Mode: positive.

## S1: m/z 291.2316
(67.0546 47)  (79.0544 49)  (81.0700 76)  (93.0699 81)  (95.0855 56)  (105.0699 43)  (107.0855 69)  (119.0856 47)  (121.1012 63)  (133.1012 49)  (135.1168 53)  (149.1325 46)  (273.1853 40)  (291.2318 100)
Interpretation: Composition C19H31O2+; not identified further. Class: Fatty Acyls. Estimated probability 1.00. Retention 5.8 min.
Peak formulas, by exact mass: m/z 67.0546 C5H7+; m/z 79.0544 C6H7+; m/z 81.0700 C6H9+; m/z 93.0699 C7H9+; m/z 95.0855 C7H11+; m/z 105.0699 C8H9+; m/z 107.0855 C8H11+; m/z 119.0856 C9H11+; m/z 135.1168 C10H15+; m/z 149.1325 C11H17+; m/z 291.2318 C19H31O2+ (precursor)

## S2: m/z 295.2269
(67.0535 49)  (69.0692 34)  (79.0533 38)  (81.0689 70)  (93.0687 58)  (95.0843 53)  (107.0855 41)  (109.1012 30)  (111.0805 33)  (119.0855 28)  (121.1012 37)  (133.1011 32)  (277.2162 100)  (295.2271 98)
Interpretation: Composition C18H31O3+; not identified further. Estimated probability 1.00. Retention 5.6 min.
Peak formulas, by exact mass: m/z 67.0535 C5H7+; m/z 69.0692 C5H9+; m/z 79.0533 C6H7+; m/z 81.0689 C6H9+; m/z 107.0855 C8H11+; m/z 109.1012 C8H13+; m/z 111.0805 C7H11O+; m/z 119.0855 C9H11+; m/z 277.2162 C18H29O2+; m/z 295.2271 C18H31O3+ (precursor)

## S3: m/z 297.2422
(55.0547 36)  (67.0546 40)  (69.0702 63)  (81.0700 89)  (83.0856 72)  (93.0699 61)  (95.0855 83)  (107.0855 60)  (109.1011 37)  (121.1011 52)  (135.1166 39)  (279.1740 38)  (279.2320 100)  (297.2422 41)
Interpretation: Composition C18H33O3+; not identified further. Estimated probability 1.00. Retention 6.0 min.
Peak formulas, by exact mass: m/z 55.0547 C4H7+; m/z 67.0546 C5H7+; m/z 69.0702 C5H9+; m/z 81.0700 C6H9+; m/z 83.0856 C6H11+; m/z 93.0699 C7H9+; m/z 95.0855 C7H11+; m/z 107.0855 C8H11+; m/z 109.1011 C8H13+; m/z 135.1166 C10H15+; m/z 279.2320 C18H31O2+; m/z 297.2422 C18H33O3+ (precursor)

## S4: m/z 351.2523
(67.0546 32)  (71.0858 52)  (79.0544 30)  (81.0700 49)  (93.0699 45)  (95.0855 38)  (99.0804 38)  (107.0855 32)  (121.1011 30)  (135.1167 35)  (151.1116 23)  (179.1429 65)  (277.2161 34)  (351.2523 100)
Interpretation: Composition C21H35O4+; not identified further. Estimated probability 1.00. Retention 6.1 min.
Peak formulas, by exact mass: m/z 67.0546 C5H7+; m/z 71.0858 C5H11+; m/z 79.0544 C6H7+; m/z 81.0700 C6H9+; m/z 93.0699 C7H9+; m/z 95.0855 C7H11+; m/z 99.0804 C6H11O+; m/z 107.0855 C8H11+; m/z 135.1167 C10H15+; m/z 151.1116 C10H15O+; m/z 179.1429 C12H19O+; m/z 277.2161 C18H29O2+; m/z 351.2523 C21H35O4+ (precursor)

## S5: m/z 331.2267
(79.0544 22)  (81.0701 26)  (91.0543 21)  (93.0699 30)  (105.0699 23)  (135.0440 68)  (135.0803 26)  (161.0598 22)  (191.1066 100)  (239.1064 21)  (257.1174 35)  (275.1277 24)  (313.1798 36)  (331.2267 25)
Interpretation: Composition C21H31O3+; not identified further. Estimated probability 1.00. Retention 5.8 min.
Peak formulas, by exact mass: m/z 79.0544 C6H7+; m/z 81.0701 C6H9+; m/z 91.0543 C7H7+; m/z 93.0699 C7H9+; m/z 105.0699 C8H9+; m/z 135.0440 C8H7O2+; m/z 161.0598 C10H9O2+; m/z 191.1066 C12H15O2+; m/z 331.2267 C21H31O3+ (precursor)
Candidates for C21H30O3 [M+H]+, with the chance of each: Bezisterim, C#CC1(O)CCC2C3C(O)C=C4CC(O)CCC4(C)C3CCC21C: 0.18; hardwickic acid methyl ester, COC(=O)C1=CCCC2C1(C)CCC(C)C2(C)CCc1ccoc1: 0.05; none of these: 0.77

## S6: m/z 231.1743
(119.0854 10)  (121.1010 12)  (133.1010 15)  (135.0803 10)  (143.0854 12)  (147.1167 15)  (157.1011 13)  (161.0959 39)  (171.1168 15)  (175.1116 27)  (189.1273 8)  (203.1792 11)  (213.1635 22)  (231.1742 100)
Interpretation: Composition C16H23O+; not identified further. Estimated probability 1.00. Retention 6.0 min.
Peak formulas, by exact mass: m/z 119.0854 C9H11+; m/z 143.0854 C11H11+; m/z 147.1167 C11H15+; m/z 157.1011 C12H13+; m/z 161.0959 C11H13O+; m/z 171.1168 C13H15+; m/z 175.1116 C12H15O+; m/z 189.1273 C13H17O+; m/z 203.1792 C15H23+; m/z 213.1635 C16H21+; m/z 231.1742 C16H23O+ (precursor)

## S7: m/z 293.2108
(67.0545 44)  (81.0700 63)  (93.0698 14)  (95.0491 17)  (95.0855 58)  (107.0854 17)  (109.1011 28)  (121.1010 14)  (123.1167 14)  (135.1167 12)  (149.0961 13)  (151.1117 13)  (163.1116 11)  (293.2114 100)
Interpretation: Composition C18H29O3+; not identified further. Class: Fatty Acyls. May be an in-source fragment. Estimated probability 1.00. Retention 6.0 min.
Peak formulas, by exact mass: m/z 67.0545 C5H7+; m/z 81.0700 C6H9+; m/z 93.0698 C7H9+; m/z 95.0491 C6H7O+; m/z 95.0855 C7H11+; m/z 107.0854 C8H11+; m/z 109.1011 C8H13+; m/z 123.1167 C9H15+; m/z 135.1167 C10H15+; m/z 149.0961 C10H13O+; m/z 151.1117 C10H15O+; m/z 163.1116 C11H15O+; m/z 293.2114 C18H29O3+ (precursor)

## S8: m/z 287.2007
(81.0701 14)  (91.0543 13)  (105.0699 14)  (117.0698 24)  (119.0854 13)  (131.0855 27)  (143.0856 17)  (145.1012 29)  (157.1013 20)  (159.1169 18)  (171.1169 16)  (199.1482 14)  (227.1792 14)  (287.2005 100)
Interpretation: Composition C19H27O2+; not identified further. Estimated probability 0.99. Retention 5.8 min.
Peak formulas, by exact mass: m/z 81.0701 C6H9+; m/z 91.0543 C7H7+; m/z 105.0699 C8H9+; m/z 117.0698 C9H9+; m/z 119.0854 C9H11+; m/z 143.0856 C11H11+; m/z 157.1013 C12H13+; m/z 159.1169 C12H15+; m/z 171.1169 C13H15+; m/z 199.1482 C15H19+; m/z 227.1792 C17H23+; m/z 287.2005 C19H27O2+ (precursor)

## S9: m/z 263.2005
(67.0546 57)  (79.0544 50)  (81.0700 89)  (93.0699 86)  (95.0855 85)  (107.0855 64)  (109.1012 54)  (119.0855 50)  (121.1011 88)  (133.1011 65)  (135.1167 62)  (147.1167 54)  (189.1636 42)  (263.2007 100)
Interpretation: Composition C17H27O2+; not identified further. Estimated probability 1.00. Retention 5.9 min.
Peak formulas, by exact mass: m/z 67.0546 C5H7+; m/z 79.0544 C6H7+; m/z 81.0700 C6H9+; m/z 93.0699 C7H9+; m/z 95.0855 C7H11+; m/z 107.0855 C8H11+; m/z 109.1012 C8H13+; m/z 119.0855 C9H11+; m/z 135.1167 C10H15+; m/z 147.1167 C11H15+; m/z 189.1636 C14H21+; m/z 263.2007 C17H27O2+ (precursor)

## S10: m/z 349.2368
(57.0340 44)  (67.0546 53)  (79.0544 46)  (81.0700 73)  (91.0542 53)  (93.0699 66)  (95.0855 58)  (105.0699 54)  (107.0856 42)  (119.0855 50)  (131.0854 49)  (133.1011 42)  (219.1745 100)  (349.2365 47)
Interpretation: Composition C21H33O4+; not identified further. Estimated probability 0.98. Retention 5.7 min.
Peak formulas, by exact mass: m/z 57.0340 C3H5O+; m/z 67.0546 C5H7+; m/z 79.0544 C6H7+; m/z 81.0700 C6H9+; m/z 91.0542 C7H7+; m/z 93.0699 C7H9+; m/z 95.0855 C7H11+; m/z 105.0699 C8H9+; m/z 107.0856 C8H11+; m/z 119.0855 C9H11+; m/z 219.1745 C15H23O+; m/z 349.2365 C21H33O4+ (precursor)

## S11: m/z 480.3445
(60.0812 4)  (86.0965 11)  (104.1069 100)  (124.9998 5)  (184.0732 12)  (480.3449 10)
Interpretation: Composition C24H51NO6P+; not identified further. Class: Glycerophospholipids. Estimated probability 1.00. Retention 6.0 min.
Peak formulas, by exact mass: m/z 60.0812 C3H10N+; m/z 86.0965 C5H12N+; m/z 104.1069 C5H14NO+; m/z 124.9998 C2H6O4P+; m/z 184.0732 C5H15NO4P+; m/z 480.3449 C24H51NO6P+ (precursor)

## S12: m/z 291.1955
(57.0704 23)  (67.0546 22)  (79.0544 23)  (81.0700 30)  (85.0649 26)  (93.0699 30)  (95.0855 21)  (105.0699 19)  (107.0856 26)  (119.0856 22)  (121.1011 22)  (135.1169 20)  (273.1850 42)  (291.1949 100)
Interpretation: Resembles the [M+H-H2O]+ spectrum of FA 18:4;O (m/z 275.2006); the precursor differs by +O. Ion formula C18H27O3+. Probably an extra oxygen (hydroxylated or oxidized form); the site is not known. The formula is firmer than the structure. Retention 5.6 min.
Peak formulas, by exact mass: m/z 67.0546 C5H7+; m/z 79.0544 C6H7+; m/z 81.0700 C6H9+; m/z 85.0649 C5H9O+; m/z 93.0699 C7H9+; m/z 95.0855 C7H11+; m/z 105.0699 C8H9+; m/z 107.0856 C8H11+; m/z 119.0856 C9H11+; m/z 135.1169 C10H15+; m/z 273.1850 C18H25O2+; m/z 291.1949 C18H27O3+ (precursor)

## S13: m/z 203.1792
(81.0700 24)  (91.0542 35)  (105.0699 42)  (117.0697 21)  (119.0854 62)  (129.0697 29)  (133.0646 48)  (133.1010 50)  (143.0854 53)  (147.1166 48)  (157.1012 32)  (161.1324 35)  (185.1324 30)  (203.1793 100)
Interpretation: Composition C15H23+; not identified further. Estimated probability 1.00. Retention 6.0 min.
Peak formulas, by exact mass: m/z 81.0700 C6H9+; m/z 91.0542 C7H7+; m/z 105.0699 C8H9+; m/z 117.0697 C9H9+; m/z 119.0854 C9H11+; m/z 147.1166 C11H15+; m/z 161.1324 C12H17+; m/z 203.1793 C15H23+ (precursor)

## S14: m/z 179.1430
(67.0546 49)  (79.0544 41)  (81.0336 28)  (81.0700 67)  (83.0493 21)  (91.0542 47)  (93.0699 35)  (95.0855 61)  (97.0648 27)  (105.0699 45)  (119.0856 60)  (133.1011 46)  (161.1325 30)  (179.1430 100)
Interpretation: Composition C12H19O+; not identified further. Estimated probability 1.00. Retention 5.8 min.
Peak formulas, by exact mass: m/z 67.0546 C5H7+; m/z 79.0544 C6H7+; m/z 81.0336 C5H5O+; m/z 81.0700 C6H9+; m/z 83.0493 C5H7O+; m/z 91.0542 C7H7+; m/z 93.0699 C7H9+; m/z 95.0855 C7H11+; m/z 97.0648 C6H9O+; m/z 105.0699 C8H9+; m/z 119.0856 C9H11+; m/z 161.1325 C12H17+; m/z 179.1430 C12H19O+ (precursor)

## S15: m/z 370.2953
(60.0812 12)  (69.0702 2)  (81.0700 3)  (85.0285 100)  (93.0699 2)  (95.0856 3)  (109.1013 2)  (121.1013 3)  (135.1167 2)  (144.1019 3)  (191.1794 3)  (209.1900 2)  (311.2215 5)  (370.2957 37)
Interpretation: CAR 14:1, C21H39NO4, [M+H]+; acylcarnitine by its class-specific fragments. Double-bond position and branching are not determined. Retention 5.7 min.
Peak formulas, by exact mass: m/z 60.0812 C3H10N+; m/z 85.0285 C4H5O2+; m/z 311.2215 C18H31O4+; m/z 370.2957 C21H40NO4+ (precursor)

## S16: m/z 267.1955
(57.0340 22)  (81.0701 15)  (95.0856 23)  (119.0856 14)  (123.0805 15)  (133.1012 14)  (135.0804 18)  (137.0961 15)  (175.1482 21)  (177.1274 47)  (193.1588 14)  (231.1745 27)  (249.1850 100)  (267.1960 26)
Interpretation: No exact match. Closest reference: FA 18:2;O3 ([M+H-2H2O]+ 293.2111), shifted by -26.0157 (-C2H2). That gives C16H27O3+. The link is tentative. Retention 5.7 min.
Peak formulas, by exact mass: m/z 81.0701 C6H9+; m/z 95.0856 C7H11+; m/z 119.0856 C9H11+; m/z 123.0805 C8H11O+; m/z 137.0961 C9H13O+; m/z 231.1745 C16H23O+; m/z 249.1850 C16H25O2+; m/z 267.1960 C16H27O3+ (precursor)

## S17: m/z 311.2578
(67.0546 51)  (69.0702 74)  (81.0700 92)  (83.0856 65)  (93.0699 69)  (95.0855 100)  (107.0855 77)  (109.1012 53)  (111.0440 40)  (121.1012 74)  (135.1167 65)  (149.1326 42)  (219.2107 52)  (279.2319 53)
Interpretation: Composition C19H35O3+; not identified further. Class: Glycerolipids. Estimated probability 1.00. Retention 6.0 min.
Peak formulas, by exact mass: m/z 67.0546 C5H7+; m/z 69.0702 C5H9+; m/z 81.0700 C6H9+; m/z 83.0856 C6H11+; m/z 93.0699 C7H9+; m/z 95.0855 C7H11+; m/z 107.0855 C8H11+; m/z 109.1012 C8H13+; m/z 111.0440 C6H7O2+; m/z 135.1167 C10H15+; m/z 149.1326 C11H17+; m/z 219.2107 C16H27+; m/z 279.2319 C18H31O2+

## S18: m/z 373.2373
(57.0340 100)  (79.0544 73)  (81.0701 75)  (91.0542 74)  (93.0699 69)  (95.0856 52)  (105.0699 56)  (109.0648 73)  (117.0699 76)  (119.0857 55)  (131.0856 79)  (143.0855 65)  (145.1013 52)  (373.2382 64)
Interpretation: Likely formula C23H32O4 ([M+H]+, ion C23H33O4+). Estimated probability 0.87. Retention 5.8 min.
Peak formulas, by exact mass: m/z 57.0340 C3H5O+; m/z 79.0544 C6H7+; m/z 81.0701 C6H9+; m/z 91.0542 C7H7+; m/z 93.0699 C7H9+; m/z 95.0856 C7H11+; m/z 105.0699 C8H9+; m/z 109.0648 C7H9O+; m/z 117.0699 C9H9+; m/z 119.0857 C9H11+; m/z 143.0855 C11H11+; m/z 373.2382 C23H33O4+ (precursor)
Candidates for C23H32O4 [M+H]+, with the chance of each: Prorenoate, CC12CCC(=O)C=C1C1CC1C1C2CCC2(C)C1CCC2(O)CCC(=O)O: 0.17; none of these: 0.83

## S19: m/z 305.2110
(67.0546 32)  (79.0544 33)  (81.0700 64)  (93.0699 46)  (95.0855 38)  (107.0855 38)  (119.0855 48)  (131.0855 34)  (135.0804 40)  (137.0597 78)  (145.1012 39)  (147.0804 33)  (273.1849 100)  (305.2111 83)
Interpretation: Composition C19H29O3+; not identified further. Estimated probability 1.00. Retention 5.7 min.
Peak formulas, by exact mass: m/z 67.0546 C5H7+; m/z 79.0544 C6H7+; m/z 81.0700 C6H9+; m/z 93.0699 C7H9+; m/z 95.0855 C7H11+; m/z 107.0855 C8H11+; m/z 119.0855 C9H11+; m/z 137.0597 C8H9O2+; m/z 147.0804 C10H11O+; m/z 273.1849 C18H25O2+; m/z 305.2111 C19H29O3+ (precursor)
Candidates for C19H28O3 [M+H]+, with the chance of each: CCC=CC=C1C(=O)C=CC1CCCCCCCC(=O)OC: 0.12; none of these: 0.88

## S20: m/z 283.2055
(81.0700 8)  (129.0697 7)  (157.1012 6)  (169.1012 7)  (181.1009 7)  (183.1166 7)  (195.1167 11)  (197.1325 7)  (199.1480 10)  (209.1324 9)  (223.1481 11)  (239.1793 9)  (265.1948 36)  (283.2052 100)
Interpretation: Composition C20H27O+; not identified further. Estimated probability 1.00. Retention 6.1 min.
Peak formulas, by exact mass: m/z 81.0700 C6H9+; m/z 129.0697 C10H9+; m/z 157.1012 C12H13+; m/z 169.1012 C13H13+; m/z 181.1009 C14H13+; m/z 183.1166 C14H15+; m/z 195.1167 C15H15+; m/z 197.1325 C15H17+; m/z 199.1480 C15H19+; m/z 209.1324 C16H17+; m/z 223.1481 C17H19+; m/z 239.1793 C18H23+; m/z 265.1948 C20H25+; m/z 283.2052 C20H27O+ (precursor)

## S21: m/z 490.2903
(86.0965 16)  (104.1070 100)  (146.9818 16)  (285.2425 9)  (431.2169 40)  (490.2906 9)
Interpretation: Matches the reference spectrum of LPC 14:0: C22H46NO7P, ion [M+Na]+. Belongs to lysophosphatidylcholine. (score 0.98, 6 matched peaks). Retention 5.7 min.
Peak formulas, by exact mass: m/z 86.0965 C5H12N+; m/z 104.1070 C5H14NO+; m/z 146.9818 C2H5NaO4P+; m/z 285.2425 C17H33O3+; m/z 431.2169 C19H37NaO7P+; m/z 490.2906 C22H46NNaO7P+ (precursor)

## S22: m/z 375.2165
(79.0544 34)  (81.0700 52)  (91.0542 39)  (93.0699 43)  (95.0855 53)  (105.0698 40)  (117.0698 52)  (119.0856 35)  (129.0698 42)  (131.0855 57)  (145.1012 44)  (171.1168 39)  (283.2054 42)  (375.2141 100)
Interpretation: Unknown. Retention 5.9 min.

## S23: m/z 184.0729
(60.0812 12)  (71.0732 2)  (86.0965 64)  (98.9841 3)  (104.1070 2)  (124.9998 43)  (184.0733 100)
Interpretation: Composition C5H15NO4P+; not identified further. Estimated probability 1.00. Retention 5.7 min.
Peak formulas, by exact mass: m/z 60.0812 C3H10N+; m/z 86.0965 C5H12N+; m/z 98.9841 H4O4P+; m/z 124.9998 C2H6O4P+; m/z 184.0733 C5H15NO4P+ (precursor)

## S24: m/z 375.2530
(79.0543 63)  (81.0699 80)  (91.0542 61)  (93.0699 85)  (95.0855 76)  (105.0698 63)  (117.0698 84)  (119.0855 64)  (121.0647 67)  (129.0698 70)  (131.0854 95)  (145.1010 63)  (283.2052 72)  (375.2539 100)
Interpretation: Likely formula C23H34O4 ([M+H]+, ion C23H35O4+). Estimated probability 0.95. Retention 5.9 min.
Peak formulas, by exact mass: m/z 79.0543 C6H7+; m/z 81.0699 C6H9+; m/z 91.0542 C7H7+; m/z 93.0699 C7H9+; m/z 95.0855 C7H11+; m/z 105.0698 C8H9+; m/z 117.0698 C9H9+; m/z 119.0855 C9H11+; m/z 121.0647 C8H9O+; m/z 129.0698 C10H9+; m/z 283.2052 C20H27O+; m/z 375.2539 C23H35O4+ (precursor)

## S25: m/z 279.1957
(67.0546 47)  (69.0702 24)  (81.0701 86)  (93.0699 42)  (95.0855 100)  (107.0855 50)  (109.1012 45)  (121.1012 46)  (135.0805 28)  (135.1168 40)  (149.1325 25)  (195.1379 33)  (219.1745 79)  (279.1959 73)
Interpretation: Composition C17H27O3+; not identified further. Estimated probability 0.98. Retention 5.8 min.
Peak formulas, by exact mass: m/z 67.0546 C5H7+; m/z 69.0702 C5H9+; m/z 81.0701 C6H9+; m/z 93.0699 C7H9+; m/z 95.0855 C7H11+; m/z 107.0855 C8H11+; m/z 109.1012 C8H13+; m/z 135.1168 C10H15+; m/z 149.1325 C11H17+; m/z 195.1379 C12H19O2+; m/z 219.1745 C15H23O+; m/z 279.1959 C17H27O3+ (precursor)

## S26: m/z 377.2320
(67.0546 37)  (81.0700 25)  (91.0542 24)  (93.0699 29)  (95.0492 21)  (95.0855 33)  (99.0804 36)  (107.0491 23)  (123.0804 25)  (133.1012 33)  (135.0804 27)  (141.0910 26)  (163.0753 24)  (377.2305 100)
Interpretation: Composition C22H33O5+; not identified further. Estimated probability 1.00. Retention 5.9 min.
Peak formulas, by exact mass: m/z 67.0546 C5H7+; m/z 81.0700 C6H9+; m/z 91.0542 C7H7+; m/z 93.0699 C7H9+; m/z 95.0492 C6H7O+; m/z 95.0855 C7H11+; m/z 99.0804 C6H11O+; m/z 107.0491 C7H7O+; m/z 123.0804 C8H11O+; m/z 141.0910 C8H13O2+; m/z 163.0753 C10H11O2+; m/z 377.2305 C22H33O5+ (precursor)

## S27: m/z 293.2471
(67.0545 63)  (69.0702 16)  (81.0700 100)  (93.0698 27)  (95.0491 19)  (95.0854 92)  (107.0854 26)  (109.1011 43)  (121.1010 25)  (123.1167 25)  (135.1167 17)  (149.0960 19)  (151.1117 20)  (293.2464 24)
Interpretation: Composition C19H33O2+; not identified further. Class: Fatty Acyls. Estimated probability 1.00. Retention 6.0 min.
Peak formulas, by exact mass: m/z 67.0545 C5H7+; m/z 69.0702 C5H9+; m/z 81.0700 C6H9+; m/z 93.0698 C7H9+; m/z 95.0491 C6H7O+; m/z 95.0854 C7H11+; m/z 107.0854 C8H11+; m/z 109.1011 C8H13+; m/z 123.1167 C9H15+; m/z 135.1167 C10H15+; m/z 149.0960 C10H13O+; m/z 151.1117 C10H15O+; m/z 293.2464 C19H33O2+ (precursor)

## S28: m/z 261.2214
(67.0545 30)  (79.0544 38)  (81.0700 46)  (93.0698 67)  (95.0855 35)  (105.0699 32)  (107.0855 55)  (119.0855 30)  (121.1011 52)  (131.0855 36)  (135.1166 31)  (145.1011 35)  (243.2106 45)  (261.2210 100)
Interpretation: Composition C18H29O+; not identified further. Estimated probability 1.00. Retention 5.9 min.
Peak formulas, by exact mass: m/z 67.0545 C5H7+; m/z 79.0544 C6H7+; m/z 81.0700 C6H9+; m/z 93.0698 C7H9+; m/z 95.0855 C7H11+; m/z 105.0699 C8H9+; m/z 107.0855 C8H11+; m/z 119.0855 C9H11+; m/z 135.1166 C10H15+; m/z 243.2106 C18H27+; m/z 261.2210 C18H29O+ (precursor)

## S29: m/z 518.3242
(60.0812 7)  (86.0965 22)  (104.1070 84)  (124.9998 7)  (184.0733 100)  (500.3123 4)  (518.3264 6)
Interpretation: Fragments are those of a lysophosphatidylcholine. Mass fits LPC 18:3, C26H48NO7P, as [M+H]+. Retention 5.8 min.
Peak formulas, by exact mass: m/z 60.0812 C3H10N+; m/z 86.0965 C5H12N+; m/z 104.1070 C5H14NO+; m/z 124.9998 C2H6O4P+; m/z 184.0733 C5H15NO4P+; m/z 500.3123 C26H47NO6P+; m/z 518.3264 C26H49NO7P+ (precursor)

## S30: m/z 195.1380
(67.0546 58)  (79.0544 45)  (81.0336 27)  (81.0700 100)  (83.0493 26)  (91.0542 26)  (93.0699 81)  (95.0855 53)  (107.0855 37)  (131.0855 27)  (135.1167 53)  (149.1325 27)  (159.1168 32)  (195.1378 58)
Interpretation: Composition C12H19O2+; not identified further. Estimated probability 1.00. Retention 5.7 min.
Peak formulas, by exact mass: m/z 67.0546 C5H7+; m/z 79.0544 C6H7+; m/z 81.0336 C5H5O+; m/z 81.0700 C6H9+; m/z 83.0493 C5H7O+; m/z 91.0542 C7H7+; m/z 93.0699 C7H9+; m/z 95.0855 C7H11+; m/z 107.0855 C8H11+; m/z 135.1167 C10H15+; m/z 149.1325 C11H17+; m/z 159.1168 C12H15+; m/z 195.1378 C12H19O2+ (precursor)

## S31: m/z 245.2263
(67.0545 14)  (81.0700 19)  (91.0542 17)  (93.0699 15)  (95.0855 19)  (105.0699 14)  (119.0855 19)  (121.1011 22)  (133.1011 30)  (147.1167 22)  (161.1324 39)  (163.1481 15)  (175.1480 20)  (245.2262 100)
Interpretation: Composition C18H29+; not identified further. Estimated probability 1.00. Retention 6.0 min.
Peak formulas, by exact mass: m/z 67.0545 C5H7+; m/z 81.0700 C6H9+; m/z 91.0542 C7H7+; m/z 93.0699 C7H9+; m/z 95.0855 C7H11+; m/z 105.0699 C8H9+; m/z 119.0855 C9H11+; m/z 147.1167 C11H15+; m/z 161.1324 C12H17+; m/z 163.1481 C12H19+; m/z 175.1480 C13H19+; m/z 245.2262 C18H29+ (precursor)

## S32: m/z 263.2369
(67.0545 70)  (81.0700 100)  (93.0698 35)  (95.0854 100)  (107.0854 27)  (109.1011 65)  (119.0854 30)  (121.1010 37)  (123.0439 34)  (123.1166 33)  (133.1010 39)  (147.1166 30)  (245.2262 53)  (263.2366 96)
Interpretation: Composition C18H31O+; not identified further. Class: Fatty Acyls. Estimated probability 1.00. Retention 6.0 min.
Peak formulas, by exact mass: m/z 67.0545 C5H7+; m/z 81.0700 C6H9+; m/z 93.0698 C7H9+; m/z 95.0854 C7H11+; m/z 107.0854 C8H11+; m/z 109.1011 C8H13+; m/z 119.0854 C9H11+; m/z 123.1166 C9H15+; m/z 147.1166 C11H15+; m/z 245.2262 C18H29+; m/z 263.2366 C18H31O+ (precursor)

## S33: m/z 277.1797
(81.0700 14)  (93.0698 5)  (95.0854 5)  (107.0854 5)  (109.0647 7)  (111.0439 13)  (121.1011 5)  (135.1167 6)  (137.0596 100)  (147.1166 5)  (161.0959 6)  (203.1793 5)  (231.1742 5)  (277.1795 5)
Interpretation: Composition C17H25O3+; not identified further. Estimated probability 1.00. Retention 6.0 min.
Peak formulas, by exact mass: m/z 81.0700 C6H9+; m/z 93.0698 C7H9+; m/z 95.0854 C7H11+; m/z 107.0854 C8H11+; m/z 109.0647 C7H9O+; m/z 111.0439 C6H7O2+; m/z 135.1167 C10H15+; m/z 137.0596 C8H9O2+; m/z 147.1166 C11H15+; m/z 161.0959 C11H13O+; m/z 203.1793 C15H23+; m/z 231.1742 C16H23O+; m/z 277.1795 C17H25O3+ (precursor)

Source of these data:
Source given for the study: environmental samples
MS platform: Q Exactive
Method: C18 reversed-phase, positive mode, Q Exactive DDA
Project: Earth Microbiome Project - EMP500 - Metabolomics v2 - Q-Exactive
